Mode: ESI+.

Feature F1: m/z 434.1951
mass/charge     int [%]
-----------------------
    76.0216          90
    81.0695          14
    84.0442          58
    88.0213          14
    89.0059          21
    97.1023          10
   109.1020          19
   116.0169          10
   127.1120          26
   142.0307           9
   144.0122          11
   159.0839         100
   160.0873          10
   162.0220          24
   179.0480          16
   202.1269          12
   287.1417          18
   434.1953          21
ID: Likely formula C18H31N3O7S ([M+H]+, ion C18H32N3O7S+). (p = 0.98). Eluted at 147 s.
Annotated peaks: 76.0216 C2H6NS+; 81.0695 C6H9+; 84.0442 C4H6NO+; 88.0213 C3H6NS+; 89.0059 C3H5OS+; 116.0169 C4H6NOS+; 127.1120 C8H15O+; 159.0839 C8H15OS+; 162.0220 C5H8NO3S+; 202.1269 C10H20NOS+; 287.1417 C13H23N2O3S+; 434.1953 C18H32N3O7S+ (precursor)
Ranked candidates for C18H31N3O7S [M+H]+: CCCCCC(=O)CCSCC(NC(=O)CCC(N)C(=O)O)C(=O)NCC(=O)O (in silico): 0.15; CCCCCC(CC=O)SCC(NC(=O)CCC(N)C(=O)O)C(=O)NCC(=O)O: 0.11; something else: 0.74

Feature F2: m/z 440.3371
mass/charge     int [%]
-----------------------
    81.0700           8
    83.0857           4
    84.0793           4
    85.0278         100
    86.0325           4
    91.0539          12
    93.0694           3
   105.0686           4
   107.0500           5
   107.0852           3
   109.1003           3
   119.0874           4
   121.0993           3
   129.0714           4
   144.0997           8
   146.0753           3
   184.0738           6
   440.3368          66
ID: Composition C25H46NO5+; not identified further. (p = 0.97). Eluted at 187 s.
Annotated peaks: 81.0700 C6H9+; 85.0278 C4H5O2+; 91.0539 C7H7+; 440.3368 C25H46NO5+ (precursor)

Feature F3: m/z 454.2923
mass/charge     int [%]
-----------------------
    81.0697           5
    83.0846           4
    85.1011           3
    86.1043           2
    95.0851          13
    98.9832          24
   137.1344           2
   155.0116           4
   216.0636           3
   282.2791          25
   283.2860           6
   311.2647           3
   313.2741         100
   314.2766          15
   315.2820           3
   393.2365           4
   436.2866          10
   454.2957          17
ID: Level 3: LPE 16:0 | C21H44NO7P | [M+H]+. Eluted at 202 s.
Annotated peaks: 81.0697 C6H9+; 95.0851 C7H11+; 98.9832 H4O4P+; 282.2791 C18H36NO+; 313.2741 C19H37O3+; 454.2957 C21H45NO7P+ (precursor)

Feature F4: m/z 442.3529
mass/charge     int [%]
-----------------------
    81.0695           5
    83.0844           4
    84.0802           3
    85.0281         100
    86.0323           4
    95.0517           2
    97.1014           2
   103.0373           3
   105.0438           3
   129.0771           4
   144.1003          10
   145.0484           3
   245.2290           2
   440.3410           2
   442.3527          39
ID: Fragments are those of a acylcarnitine. Mass fits CAR 18:1;O, C25H47NO5, as [M+H]+. The places of the oxygens and of any double bond are not determined. Eluted at 195 s.
Annotated peaks: 81.0695 C6H9+; 85.0281 C4H5O2+; 442.3527 C25H48NO5+ (precursor)

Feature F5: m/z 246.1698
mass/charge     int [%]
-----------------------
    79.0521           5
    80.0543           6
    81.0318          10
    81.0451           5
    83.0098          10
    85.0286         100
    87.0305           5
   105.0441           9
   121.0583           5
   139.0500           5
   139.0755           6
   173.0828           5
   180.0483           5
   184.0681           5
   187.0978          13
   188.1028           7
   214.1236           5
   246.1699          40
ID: Composition C12H24NO4+; not identified further. (p = 0.97). Eluted at 135 s.
Annotated peaks: 85.0286 C4H5O2+; 246.1699 C12H24NO4+ (precursor)

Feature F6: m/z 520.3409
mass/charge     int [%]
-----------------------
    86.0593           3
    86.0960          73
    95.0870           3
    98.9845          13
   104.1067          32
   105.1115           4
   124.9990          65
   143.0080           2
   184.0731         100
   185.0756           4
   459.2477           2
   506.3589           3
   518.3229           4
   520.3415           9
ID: lysophosphatidylcholine; LPC 18:2; C26H50NO7P; [M+H]+. Eluted at 245 s.
Annotated peaks: 86.0960 C5H12N+; 98.9845 H4O4P+; 104.1067 C5H14NO+; 124.9990 C2H6O4P+; 184.0731 C5H15NO4P+; 520.3415 C26H51NO7P+ (precursor)

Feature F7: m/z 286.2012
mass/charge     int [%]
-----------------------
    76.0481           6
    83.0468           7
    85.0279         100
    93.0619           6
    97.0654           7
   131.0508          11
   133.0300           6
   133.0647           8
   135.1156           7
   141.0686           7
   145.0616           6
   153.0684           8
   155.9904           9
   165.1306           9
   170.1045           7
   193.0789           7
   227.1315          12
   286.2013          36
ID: Composition C15H28NO4+; not identified further. (p = 0.94). Eluted at 150 s.
Annotated peaks: 85.0279 C4H5O2+; 97.0654 C6H9O+; 133.0647 C9H9O+; 286.2013 C15H28NO4+ (precursor)

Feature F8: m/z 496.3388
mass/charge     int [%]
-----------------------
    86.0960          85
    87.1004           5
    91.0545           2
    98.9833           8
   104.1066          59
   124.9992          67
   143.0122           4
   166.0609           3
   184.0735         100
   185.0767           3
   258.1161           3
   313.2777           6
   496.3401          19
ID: Level 3: LPC 16:0 | C24H50NO7P | [M+H]+. Eluted at 268 s.
Annotated peaks: 86.0960 C5H12N+; 98.9833 H4O4P+; 104.1066 C5H14NO+; 124.9992 C2H6O4P+; 184.0735 C5H15NO4P+; 496.3401 C24H51NO7P+ (precursor)

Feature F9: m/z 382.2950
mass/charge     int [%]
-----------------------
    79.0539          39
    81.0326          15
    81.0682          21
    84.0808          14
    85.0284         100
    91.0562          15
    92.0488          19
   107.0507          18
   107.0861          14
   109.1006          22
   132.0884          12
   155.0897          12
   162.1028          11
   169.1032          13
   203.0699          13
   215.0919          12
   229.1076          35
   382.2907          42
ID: Composition C22H40NO4+; not identified further. (p = 0.97). Eluted at 179 s.
Annotated peaks: 79.0539 C6H7+; 81.0326 C5H5O+; 84.0808 C5H10N+; 85.0284 C4H5O2+; 92.0488 C6H6N+; 107.0861 C8H11+; 109.1006 C8H13+; 162.1028 C11H14O+•; 382.2907 C22H40NO4+ (precursor)

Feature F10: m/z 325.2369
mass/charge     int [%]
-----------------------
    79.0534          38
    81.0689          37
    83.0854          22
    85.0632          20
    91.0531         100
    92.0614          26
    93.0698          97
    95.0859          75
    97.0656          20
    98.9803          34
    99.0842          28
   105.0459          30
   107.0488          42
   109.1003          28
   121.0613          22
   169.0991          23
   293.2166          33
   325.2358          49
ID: Composition C19H33O4+; not identified further. (p = 0.92). Eluted at 190 s.
Annotated peaks: 79.0534 C6H7+; 81.0689 C6H9+; 83.0854 C6H11+; 91.0531 C7H7+; 92.0614 C7H8+•; 93.0698 C7H9+; 95.0859 C7H11+; 97.0656 C6H9O+; 107.0488 C7H7O+; 109.1003 C8H13+; 325.2358 C19H33O4+ (precursor)

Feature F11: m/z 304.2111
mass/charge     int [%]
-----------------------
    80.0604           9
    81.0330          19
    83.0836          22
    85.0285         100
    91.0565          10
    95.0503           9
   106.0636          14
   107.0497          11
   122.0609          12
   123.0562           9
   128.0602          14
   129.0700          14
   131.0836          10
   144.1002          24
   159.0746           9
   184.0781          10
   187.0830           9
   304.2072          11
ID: Level 3: CAR 8:0;O | C15H29NO5 | [M+H]+. The places of the oxygens and of any double bond are not determined. Eluted at 147 s.
Annotated peaks: 81.0330 C5H5O+; 85.0285 C4H5O2+; 107.0497 C7H7O+; 129.0700 C10H9+

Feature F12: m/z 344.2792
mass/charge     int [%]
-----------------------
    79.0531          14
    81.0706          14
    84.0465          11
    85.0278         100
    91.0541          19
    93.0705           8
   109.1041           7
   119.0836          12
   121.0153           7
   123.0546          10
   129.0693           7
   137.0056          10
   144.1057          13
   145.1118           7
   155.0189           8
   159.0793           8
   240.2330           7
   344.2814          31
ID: Composition C19H38NO4+; not identified further. (p = 0.97). Eluted at 180 s.
Annotated peaks: 79.0531 C6H7+; 81.0706 C6H9+; 85.0278 C4H5O2+; 91.0541 C7H7+; 93.0705 C7H9+; 129.0693 C10H9+; 159.0793 C11H11O+; 240.2330 C15H30NO+; 344.2814 C19H38NO4+ (precursor)

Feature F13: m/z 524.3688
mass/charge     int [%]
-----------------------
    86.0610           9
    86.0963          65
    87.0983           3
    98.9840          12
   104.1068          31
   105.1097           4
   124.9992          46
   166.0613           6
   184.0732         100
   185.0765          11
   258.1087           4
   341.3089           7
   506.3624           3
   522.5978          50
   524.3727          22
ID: Level 3: LPC 18:0 | C26H54NO7P | [M+H]+. Eluted at 291 s.
Annotated peaks: 86.0963 C5H12N+; 98.9840 H4O4P+; 104.1068 C5H14NO+; 124.9992 C2H6O4P+; 184.0732 C5H15NO4P+; 524.3727 C26H55NO7P+ (precursor)

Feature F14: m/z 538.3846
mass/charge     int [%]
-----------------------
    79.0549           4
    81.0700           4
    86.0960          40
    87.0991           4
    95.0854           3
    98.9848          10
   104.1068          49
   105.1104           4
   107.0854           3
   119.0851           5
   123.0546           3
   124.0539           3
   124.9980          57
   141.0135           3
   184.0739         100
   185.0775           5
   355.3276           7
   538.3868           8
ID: Lipid: LPC 19:0 (C27H56NO7P, [M+H]+). Eluted at 226 s.
Annotated peaks: 81.0700 C6H9+; 86.0960 C5H12N+; 98.9848 H4O4P+; 104.1068 C5H14NO+; 119.0851 C9H11+; 184.0739 C5H15NO4P+; 538.3868 C27H57NO7P+ (precursor)

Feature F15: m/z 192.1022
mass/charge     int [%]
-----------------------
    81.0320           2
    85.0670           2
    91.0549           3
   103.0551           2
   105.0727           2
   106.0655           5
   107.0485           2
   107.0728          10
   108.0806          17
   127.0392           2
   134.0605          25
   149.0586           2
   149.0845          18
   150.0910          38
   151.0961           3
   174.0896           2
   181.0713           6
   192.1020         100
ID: Composition C11H14NO2+; not identified further. Class: Pyridines and derivatives. (p = 1.00). Eluted at 142 s.
Annotated peaks: 91.0549 C7H7+; 106.0655 C7H8N+; 107.0485 C7H7O+; 107.0728 C7H9N+•; 108.0806 C7H10N+; 134.0605 C8H8NO+; 149.0586 C9H9O2+; 150.0910 C9H12NO+; 192.1020 C11H14NO2+ (precursor)

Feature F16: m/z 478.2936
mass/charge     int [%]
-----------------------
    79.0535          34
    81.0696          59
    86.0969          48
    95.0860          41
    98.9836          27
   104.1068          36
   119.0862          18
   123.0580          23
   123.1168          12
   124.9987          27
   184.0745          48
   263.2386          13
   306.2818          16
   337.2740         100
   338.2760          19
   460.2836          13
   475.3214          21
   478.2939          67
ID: Composition C23H45NO7P+; not identified further. Class: Glycerophospholipids. (p = 1.00). Eluted at 198 s.
Annotated peaks: 79.0535 C6H7+; 81.0696 C6H9+; 86.0969 C5H12N+; 95.0860 C7H11+; 98.9836 H4O4P+; 104.1068 C5H14NO+; 119.0862 C9H11+; 123.1168 C9H15+; 124.9987 C2H6O4P+; 184.0745 C12H10NO+; 337.2740 C21H37O3+; 460.2836 C23H43NO6P+; 478.2939 C23H45NO7P+ (precursor)

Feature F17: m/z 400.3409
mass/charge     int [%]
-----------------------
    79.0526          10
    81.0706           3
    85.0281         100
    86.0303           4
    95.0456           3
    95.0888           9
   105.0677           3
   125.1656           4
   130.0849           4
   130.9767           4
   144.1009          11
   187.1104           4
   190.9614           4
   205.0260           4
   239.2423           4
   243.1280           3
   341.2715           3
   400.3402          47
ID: Composition C23H46NO4+; not identified further. Class: Fatty Acyls. (p = 0.99). Eluted at 204 s.
Annotated peaks: 85.0281 C4H5O2+; 144.1009 C7H14NO2+; 400.3402 C23H46NO4+ (precursor)

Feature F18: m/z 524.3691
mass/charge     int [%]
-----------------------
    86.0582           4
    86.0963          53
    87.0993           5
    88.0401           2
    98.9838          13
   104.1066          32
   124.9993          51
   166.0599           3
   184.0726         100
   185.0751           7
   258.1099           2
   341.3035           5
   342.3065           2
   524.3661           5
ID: [M+H]+ of LPC 18:0, C26H54NO7P (rule-based lipid annotation). The spectrum gives chain length, not branching or attachment site. Eluted at 251 s.
Annotated peaks: 86.0963 C5H12N+; 98.9838 H4O4P+; 104.1066 C5H14NO+; 124.9993 C2H6O4P+; 184.0726 C5H15NO4P+; 341.3035 C21H41O3+; 524.3661 C26H55NO7P+ (precursor)

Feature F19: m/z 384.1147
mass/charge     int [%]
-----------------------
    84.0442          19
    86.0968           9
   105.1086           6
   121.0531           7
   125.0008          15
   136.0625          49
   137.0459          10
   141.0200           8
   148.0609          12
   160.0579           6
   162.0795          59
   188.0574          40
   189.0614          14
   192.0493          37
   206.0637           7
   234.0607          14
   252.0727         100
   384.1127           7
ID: Level 3: C14H17N5O8 | [M+H]+ | S-N6-succinyladenosine or isomer | O=C(O)CC(Nc1ncnc2c1ncn2C1OC(CO)C(O)C1O)C(=O)O. Compound class: Nucleosides, nucleotides, and analogues > Purine nucleosides. Eluted at 130 s.
Annotated peaks: 162.0795 C9H10N2O+•; 192.0493 C6H10NO6+; 252.0727 C9H10N5O4+; 384.1127 C14H18N5O8+ (precursor)

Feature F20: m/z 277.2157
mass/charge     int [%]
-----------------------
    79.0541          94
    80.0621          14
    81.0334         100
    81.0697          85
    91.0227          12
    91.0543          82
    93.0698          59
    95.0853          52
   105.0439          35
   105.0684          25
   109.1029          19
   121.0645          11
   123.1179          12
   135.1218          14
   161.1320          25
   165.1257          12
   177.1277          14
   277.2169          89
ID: Composition C18H29O2+; not identified further. (p = 1.00). Eluted at 213 s.
Annotated peaks: 79.0541 C6H7+; 81.0334 C5H5O+; 81.0697 C6H9+; 91.0543 C7H7+; 93.0698 C7H9+; 95.0853 C7H11+; 121.0645 C8H9O+; 161.1320 C12H17+; 177.1277 C12H17O+; 277.2169 C18H29O2+ (precursor)

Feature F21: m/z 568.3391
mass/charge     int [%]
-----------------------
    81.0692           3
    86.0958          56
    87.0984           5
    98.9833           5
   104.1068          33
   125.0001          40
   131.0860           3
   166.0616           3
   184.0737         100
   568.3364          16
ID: Lipid: LPC 22:6 (C30H50NO7P, [M+H]+). The chain is known only by its carbons and double bonds. Eluted at 202 s.
Annotated peaks: 86.0958 C5H12N+; 98.9833 H4O4P+; 104.1068 C5H14NO+; 125.0001 C2H6O4P+; 184.0737 C5H15NO4P+; 568.3364 C30H51NO7P+ (precursor)

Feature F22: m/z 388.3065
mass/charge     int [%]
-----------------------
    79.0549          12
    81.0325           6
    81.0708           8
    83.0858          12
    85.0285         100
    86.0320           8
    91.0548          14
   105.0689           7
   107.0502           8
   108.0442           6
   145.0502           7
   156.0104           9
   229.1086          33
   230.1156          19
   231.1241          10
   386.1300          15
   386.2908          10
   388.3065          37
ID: acylcarnitine; CAR 14:0;O; C21H41NO5; [M+H]+. Only the carbons, unsaturation and extra oxygens of the chain are known. Eluted at 180 s.
Annotated peaks: 79.0549 C6H7+; 81.0325 C5H5O+; 83.0858 C6H11+; 85.0285 C4H5O2+; 91.0548 C7H7+; 105.0689 C8H9+; 108.0442 C6H6NO+; 145.0502 C6H9O4+; 388.3065 C21H42NO5+ (precursor)

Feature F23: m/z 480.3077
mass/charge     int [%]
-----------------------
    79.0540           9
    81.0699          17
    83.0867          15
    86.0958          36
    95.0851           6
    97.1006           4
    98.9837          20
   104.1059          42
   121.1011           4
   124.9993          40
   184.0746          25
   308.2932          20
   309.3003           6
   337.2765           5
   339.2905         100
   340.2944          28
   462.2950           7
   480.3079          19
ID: Composition C23H47NO7P+; not identified further. Class: Glycerophospholipids. (p = 1.00). Eluted at 205 s.
Annotated peaks: 79.0540 C6H7+; 81.0699 C6H9+; 86.0958 C5H12N+; 95.0851 C7H11+; 98.9837 H4O4P+; 104.1059 C5H14NO+; 121.1011 C9H13+; 124.9993 C2H6O4P+; 184.0746 C12H10NO+; 308.2932 C20H38NO+; 339.2905 C21H39O3+; 462.2950 C23H45NO6P+; 480.3079 C23H47NO7P+ (precursor)

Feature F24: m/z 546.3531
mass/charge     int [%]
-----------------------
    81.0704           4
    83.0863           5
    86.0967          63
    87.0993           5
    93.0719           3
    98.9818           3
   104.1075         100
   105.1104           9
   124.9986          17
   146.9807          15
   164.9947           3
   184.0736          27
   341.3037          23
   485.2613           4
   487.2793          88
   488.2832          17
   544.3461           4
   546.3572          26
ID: [M+Na]+ of C26H54NO7P. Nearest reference: LPC 18:0; the fit is partial. Eluted at 217 s.
Annotated peaks: 83.0863 C6H11+; 86.0967 C5H12N+; 104.1075 C5H14NO+; 146.9807 C2H5NaO4P+; 341.3037 C21H41O3+; 487.2793 C23H45NaO7P+; 546.3572 C26H54NNaO7P+ (precursor)

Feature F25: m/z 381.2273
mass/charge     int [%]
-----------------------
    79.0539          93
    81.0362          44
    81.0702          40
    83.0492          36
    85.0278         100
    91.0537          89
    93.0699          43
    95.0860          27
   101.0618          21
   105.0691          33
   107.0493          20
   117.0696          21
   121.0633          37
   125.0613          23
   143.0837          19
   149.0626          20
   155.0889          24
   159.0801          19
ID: Ion formula probably C21H33O6+. (p = 0.80). Eluted at 171 s.
Annotated peaks: 79.0539 C6H7+; 81.0702 C6H9+; 83.0492 C5H7O+; 85.0278 C4H5O2+; 91.0537 C7H7+; 93.0699 C7H9+; 95.0860 C7H11+; 105.0691 C8H9+; 107.0493 C7H7O+; 117.0696 C9H9+; 159.0801 C11H11O+

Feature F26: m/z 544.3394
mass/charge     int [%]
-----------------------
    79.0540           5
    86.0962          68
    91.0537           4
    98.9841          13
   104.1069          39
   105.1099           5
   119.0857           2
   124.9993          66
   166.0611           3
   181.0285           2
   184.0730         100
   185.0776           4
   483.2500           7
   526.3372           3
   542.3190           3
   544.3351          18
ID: Lipid: LPC 20:4 (C28H50NO7P, [M+H]+). Eluted at 202 s.
Annotated peaks: 79.0540 C6H7+; 86.0962 C5H12N+; 98.9841 H4O4P+; 104.1069 C5H14NO+; 124.9993 C2H6O4P+; 184.0730 C5H15NO4P+; 544.3351 C28H51NO7P+ (precursor)

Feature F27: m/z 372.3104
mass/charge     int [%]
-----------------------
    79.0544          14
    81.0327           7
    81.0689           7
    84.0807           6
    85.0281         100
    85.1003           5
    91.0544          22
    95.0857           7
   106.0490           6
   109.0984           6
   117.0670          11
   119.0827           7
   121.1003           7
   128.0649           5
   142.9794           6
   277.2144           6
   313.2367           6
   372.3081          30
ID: Composition C21H42NO4+; not identified further. Class: Fatty Acyls. (p = 0.97). Eluted at 193 s.
Annotated peaks: 79.0544 C6H7+; 81.0327 C5H5O+; 81.0689 C6H9+; 84.0807 C5H10N+; 85.0281 C4H5O2+; 85.1003 C6H13+; 91.0544 C7H7+; 95.0857 C7H11+; 106.0490 C3H8NO3+; 121.1003 C9H13+; 277.2144 C18H29O2+; 313.2367 C18H33O4+; 372.3081 C21H42NO4+ (precursor)

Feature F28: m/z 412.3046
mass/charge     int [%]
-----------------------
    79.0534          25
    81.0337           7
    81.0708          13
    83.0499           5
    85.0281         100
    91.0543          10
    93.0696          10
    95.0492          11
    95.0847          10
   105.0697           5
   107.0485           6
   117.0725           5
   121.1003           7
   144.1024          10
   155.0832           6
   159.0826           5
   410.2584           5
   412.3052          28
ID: Fragments are those of a acylcarnitine. Mass fits CAR 16:2;O, C23H41NO5, as [M+H]+. Eluted at 178 s.
Annotated peaks: 79.0534 C6H7+; 81.0337 C5H5O+; 83.0499 C5H7O+; 85.0281 C4H5O2+; 91.0543 C7H7+; 93.0696 C7H9+; 95.0492 C6H7O+; 95.0847 C7H11+; 105.0697 C8H9+; 107.0485 C7H7O+; 121.1003 C9H13+; 144.1024 C7H14NO2+; 412.3052 C23H42NO5+ (precursor)

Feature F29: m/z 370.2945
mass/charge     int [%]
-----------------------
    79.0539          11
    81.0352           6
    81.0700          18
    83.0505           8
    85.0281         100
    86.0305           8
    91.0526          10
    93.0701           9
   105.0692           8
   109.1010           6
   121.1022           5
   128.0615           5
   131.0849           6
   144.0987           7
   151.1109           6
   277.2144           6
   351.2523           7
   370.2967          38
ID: Composition C21H40NO4+; not identified further. (p = 0.99). Eluted at 183 s.
Annotated peaks: 79.0539 C6H7+; 81.0700 C6H9+; 85.0281 C4H5O2+; 93.0701 C7H9+; 105.0692 C8H9+; 109.1010 C8H13+; 131.0849 C10H11+; 151.1109 C10H15O+; 277.2144 C18H29O2+; 370.2967 C21H40NO4+ (precursor)

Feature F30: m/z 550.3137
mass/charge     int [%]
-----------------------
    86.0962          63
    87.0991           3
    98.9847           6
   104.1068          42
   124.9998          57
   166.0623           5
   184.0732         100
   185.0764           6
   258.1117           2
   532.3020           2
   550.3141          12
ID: Composition C26H49NO9P+; not identified further. (p = 0.93). Eluted at 170 s.
Annotated peaks: 86.0962 C5H12N+; 98.9847 H4O4P+; 104.1068 C5H14NO+; 124.9998 C2H6O4P+; 166.0623 C5H13NO3P+; 184.0732 C5H15NO4P+; 550.3141 C26H49NO9P+ (precursor)

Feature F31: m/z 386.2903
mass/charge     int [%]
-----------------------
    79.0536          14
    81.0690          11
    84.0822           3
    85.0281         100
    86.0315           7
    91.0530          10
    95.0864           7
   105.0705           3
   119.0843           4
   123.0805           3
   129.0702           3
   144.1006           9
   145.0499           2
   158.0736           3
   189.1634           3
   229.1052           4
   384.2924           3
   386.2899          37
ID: Level 3: CAR 14:1;O | C21H39NO5 | [M+H]+. Eluted at 173 s.
Annotated peaks: 79.0536 C6H7+; 81.0690 C6H9+; 85.0281 C4H5O2+; 119.0843 C9H11+; 386.2899 C21H40NO5+ (precursor)

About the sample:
Species: Mus musculus
MS platform: maXis
Preparation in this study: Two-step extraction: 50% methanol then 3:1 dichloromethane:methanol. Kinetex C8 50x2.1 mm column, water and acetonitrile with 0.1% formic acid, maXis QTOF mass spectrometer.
Health: uninfected control
Material: heart tissue
Dataset: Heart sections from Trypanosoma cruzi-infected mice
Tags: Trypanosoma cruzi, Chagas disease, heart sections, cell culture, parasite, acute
